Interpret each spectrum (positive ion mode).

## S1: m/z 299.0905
(107.049,100.0)[C7H7O+] (253.086,21.7)[C16H13O3+] (239.070,13.3)[C15H11O3+] (281.081,11.1)[C17H13O4+] (193.049,5.4)[C10H9O4+] (161.060,4.0) (187.039,3.8) (299.091,3.8)[C17H15O5+ (precursor)] (108.052,3.8) (205.050,3.8) (147.044,3.5) (145.065,3.0) (225.091,2.6) (123.044,2.0)
Best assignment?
Ion formula C17H15O5+; adduct and structure open. Confidence 1.00. Observed at 3.5 min.

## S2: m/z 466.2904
(466.292,100.0)[C24H40N3O6+ (precursor)] (110.071,71.1)[C5H8N3+] (156.077,59.1)[C6H10N3O2+] (84.081,11.8)[C5H10N+] (448.281,9.8)[C24H38N3O5+] (420.285,9.7)[C23H38N3O4+] (89.060,5.2) (86.097,5.0)[C5H12N+] (95.060,4.9)[C5H7N2+] (70.066,4.6)[C4H8N+] (116.071,4.1)[C5H10NO2+] (91.054,3.9)[C7H7+] (112.087,3.5)[C5H10N3+] (402.276,3.2)[C23H36N3O3+]
Best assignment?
Ion formula probably C24H40N3O6+. Confidence 0.53. Observed at 3.5 min.

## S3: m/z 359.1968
(342.171,100.0)[C20H24NO4+] (324.160,37.1)[C20H22NO3+] (359.195,25.0)[C20H27N2O4+ (precursor)] (81.070,16.8)[C6H9+] (86.096,14.0)[C5H12N+] (84.081,12.3)[C5H10N+] (298.179,7.4)[C19H24NO2+] (343.174,6.7) (296.162,6.6) (93.070,6.4)[C7H9+] (95.086,6.3)[C7H11+] (315.209,6.2) (85.065,5.6)[C5H9O+] (72.081,5.2)[C4H10N+]
Which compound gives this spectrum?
Ion formula C20H27N2O4+; adduct and structure open. Confidence 0.98. Observed at 3.6 min.

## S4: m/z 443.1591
(345.184,100.0)[C16H29N2O4S+] (261.127,48.4)[C11H21N2O3S+] (159.059,20.6)[C6H11N2OS+] (86.096,13.2)[C5H12N+] (184.097,12.8)[C9H14NO3+] (140.068,11.6) (84.081,11.4)[C5H10N+] (85.065,11.4)[C5H9O+] (243.115,9.8) (57.070,9.8)[C4H9+] (70.065,8.5)[C4H8N+] (359.101,7.3) (72.081,6.8)[C4H10N+] (95.049,5.1)[C6H7O+]
Which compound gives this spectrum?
Likely formula C16H31N2O8PS ([M+H]+, ion C16H32N2O8PS+). Likely class: Carboxylic acids and derivatives. Confidence 0.91. Observed at 3.2 min.

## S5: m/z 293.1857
(120.081,100.0)[C8H10N+] (146.118,29.2)[C7H16NO2+] (86.097,23.4)[C5H12N+] (293.186,4.5)[C16H25N2O3+ (precursor)] (81.070,3.9) (84.081,3.6) (121.084,3.4) (93.070,3.0) (192.139,2.9) (233.165,2.7) (69.070,2.3) (107.086,2.1)
What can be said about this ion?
Likely formula C16H24N2O3 ([M+H]+, ion C16H25N2O3+). Likely class: Carboxylic acids and derivatives. Confidence 0.98. Observed at 3.4 min.
Chance of each structure for C16H24N2O3 [M+H]+: COC(=O)C(CC(C)C)NC(=O)C(N)Cc1ccccc1: 0.46; COC(=O)C(Cc1ccccc1)NC(=O)C(N)CC(C)C: 0.07; CCC(C)C(NC(=O)C(N)Cc1ccccc1)C(=O)OC (in silico): 0.03; none of these: 0.44

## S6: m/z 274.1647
(179.107,100.0)[C11H15O2+] (165.091,73.3)[C10H13O2+] (225.112,59.9)[C12H17O4+] (119.085,38.8)[C9H11+] (207.102,34.5)[C12H15O3+] (232.928,28.8) (161.096,27.7)[C11H13O+] (189.091,23.2)[C12H13O2+] (257.139,22.1)[C13H21O5+] (243.123,20.3)[C12H19O5+] (133.101,19.8)[C10H13+] (84.960,18.4) (250.940,17.7) (210.951,17.4)
Identity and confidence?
Likely formula C13H20O5 ([M+NH4]+, ion C13H24NO5+). Confidence 0.99. Observed at 3.5 min.
Chance of each structure for C13H20O5 [M+NH4]+: 7-methoxy-2,6,11-trioxatricyclo[8.5.0.03,7]pentadecan-5-one, COC12CCC3OCCCCC3OC1CC(=O)O2: 0.06; COC1CCC2OC3CC(=O)OC3CC(C)C2O1: 0.05; methyl 7-(3-hydroxy-2,5-dioxocyclopentyl)heptanoate, COC(=O)CCCCCCC1C(=O)CC(O)C1=O: 0.04; none of these: 0.85

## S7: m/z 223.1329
(163.112,100.0)[C11H15O+] (191.106,75.6)[C12H15O2+] (121.101,61.5)[C9H13+] (145.101,47.3)[C11H13+] (149.096,41.7)[C10H13O+] (113.964,35.8) (155.975,35.4) (135.117,35.2)[C10H15+] (200.972,34.3) (131.086,33.8)[C10H11+] (159.969,31.7) (141.959,27.9) (177.956,23.8) (81.070,23.8)[C6H9+]
What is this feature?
Ion formula C13H19O3+; adduct and structure open. Confidence 1.00. Observed at 3.3 min.

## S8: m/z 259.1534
(163.112,100.0)[C11H15O+] (195.138,99.8)[C12H19O2+] (121.101,86.8)[C9H13+] (191.106,63.7)[C12H15O2+] (181.122,42.3)[C11H17O2+] (149.096,37.6)[C10H13O+] (145.101,31.5)[C11H13+] (135.117,27.4)[C10H15+] (81.070,26.8)[C6H9+] (119.086,23.9)[C9H11+] (223.097,22.0) (86.096,21.4) (131.086,21.4)[C10H11+] (223.133,18.9)[C13H19O3+]
Which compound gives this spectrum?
Best formula C13H22O5 as [M+H]+; not identified further. Observed at 3.3 min.

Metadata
Organism: Mus musculus
Mass spectrometer: Q Exactive
Preparation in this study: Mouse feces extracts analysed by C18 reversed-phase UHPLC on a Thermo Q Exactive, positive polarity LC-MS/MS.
Genotype: Fpr1 knockout
Material: feces
Medium: normal chow diet
Dataset: SEED - Fpr1
Tags: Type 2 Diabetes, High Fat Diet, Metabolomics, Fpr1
